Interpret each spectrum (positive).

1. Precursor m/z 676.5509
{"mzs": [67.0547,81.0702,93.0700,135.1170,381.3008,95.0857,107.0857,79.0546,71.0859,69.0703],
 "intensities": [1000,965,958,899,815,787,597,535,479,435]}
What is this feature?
Fragments: 93.0700 C7H9+, 81.0702 C6H9+, 67.0547 C5H7+. [M+NH4]+ of TG 38:4, C41H70O6 (rule-based lipid annotation). Sum composition; the individual chains are not resolved. Observed at 7.3 min.

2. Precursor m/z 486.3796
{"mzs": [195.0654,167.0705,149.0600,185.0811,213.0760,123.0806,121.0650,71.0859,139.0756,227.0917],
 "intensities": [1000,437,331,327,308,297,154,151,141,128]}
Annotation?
Fragment formulas: 195.0654 C10H11O4+, 167.0705 C9H11O3+, 149.0600 C9H9O2+. Likely formula C27H48O6 ([M+NH4]+, ion C27H52NO6+). Observed at 7.3 min.

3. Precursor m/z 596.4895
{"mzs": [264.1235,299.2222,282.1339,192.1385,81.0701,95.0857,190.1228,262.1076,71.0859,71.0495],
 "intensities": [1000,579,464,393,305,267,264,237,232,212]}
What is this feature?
Ion formula C35H66NO6+; adduct and structure open. Class: Glycerolipids. Observed at 7.3 min.

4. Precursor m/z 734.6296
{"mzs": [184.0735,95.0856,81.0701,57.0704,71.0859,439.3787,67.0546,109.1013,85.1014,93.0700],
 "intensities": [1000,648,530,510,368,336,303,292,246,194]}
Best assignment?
Peaks explained: 95.0856 C7H11+, 81.0701 C6H9+, 57.0704 C4H9+. The ion is best explained as C45H84NO6+. Observed at 7.4 min.

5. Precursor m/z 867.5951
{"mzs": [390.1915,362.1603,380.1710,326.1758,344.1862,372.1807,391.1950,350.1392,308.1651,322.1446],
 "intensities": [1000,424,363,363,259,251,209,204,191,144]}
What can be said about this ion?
No annotation. Observed at 7.4 min.

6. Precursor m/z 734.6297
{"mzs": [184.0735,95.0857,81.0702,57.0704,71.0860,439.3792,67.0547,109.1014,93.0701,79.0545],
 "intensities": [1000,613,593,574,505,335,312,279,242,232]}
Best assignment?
Peaks explained: 95.0857 C7H11+, 81.0702 C6H9+, 57.0704 C4H9+. Formula only (level 4): ion C45H84NO6+; adduct uncertain. Observed at 7.7 min.

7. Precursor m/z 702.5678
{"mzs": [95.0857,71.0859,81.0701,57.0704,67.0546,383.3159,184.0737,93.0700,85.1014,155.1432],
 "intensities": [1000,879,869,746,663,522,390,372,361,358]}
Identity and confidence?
Fragment formulas: 95.0857 C7H11+, 81.0701 C6H9+, 71.0859 C5H11+. Level 4: C43H76NO6+. Observed at 7.8 min.

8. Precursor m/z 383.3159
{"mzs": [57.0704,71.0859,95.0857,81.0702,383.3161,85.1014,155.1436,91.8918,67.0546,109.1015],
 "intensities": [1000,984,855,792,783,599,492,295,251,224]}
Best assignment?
Assigned ions: 155.1436 C10H19O+, 95.0857 C7H11+, 85.1014 C6H13+, 81.0702 C6H9+, 71.0859 C5H11+, 57.0704 C4H9+. Ion formula C23H43O4+; adduct and structure open. Class: Glycerolipids. Observed at 7.8 min.

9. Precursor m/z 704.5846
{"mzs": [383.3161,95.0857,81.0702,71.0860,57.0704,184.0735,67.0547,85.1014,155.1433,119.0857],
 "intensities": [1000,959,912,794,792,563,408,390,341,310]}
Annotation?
Lipid: TG 40:4 (C43H74O6, [M+NH4]+). Only the total of carbons and double bonds is known. Observed at 8.1 min.

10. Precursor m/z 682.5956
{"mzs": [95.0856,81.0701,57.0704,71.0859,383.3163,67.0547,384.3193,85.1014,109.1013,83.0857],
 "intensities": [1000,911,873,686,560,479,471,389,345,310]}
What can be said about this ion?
Fragments: 383.3163 C23H43O4+, 95.0856 C7H11+, 81.0701 C6H9+, 71.0859 C5H11+, 67.0547 C5H7+, 57.0704 C4H9+. Ion formula C41H80NO6+; adduct and structure open. Class: Glycerolipids. Observed at 8.1 min.

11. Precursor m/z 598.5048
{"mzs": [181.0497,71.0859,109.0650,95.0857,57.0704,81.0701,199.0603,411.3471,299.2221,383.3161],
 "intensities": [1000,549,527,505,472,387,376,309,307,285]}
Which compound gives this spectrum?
Fragment formulas: 181.0497 C9H9O4+, 71.0859 C5H11+. [M+NH4]+ of TG 32:1, C35H64O6 (rule-based lipid annotation). Observed at 8.1 min.

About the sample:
Organism or sample type: Mus musculus
Mass spectrometer: Q Exactive
Preparation in this study: Feces extracted with cold 50% methanol (10 uL per mg), bead homogenized. UHPLC Kinetex C18, water/acetonitrile with 0.1% formic acid, 10 min gradient, Q Exactive, positive ESI, DDA.
Sample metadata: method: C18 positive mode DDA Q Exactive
Study: Maternal Infant Mouse Antibiotics
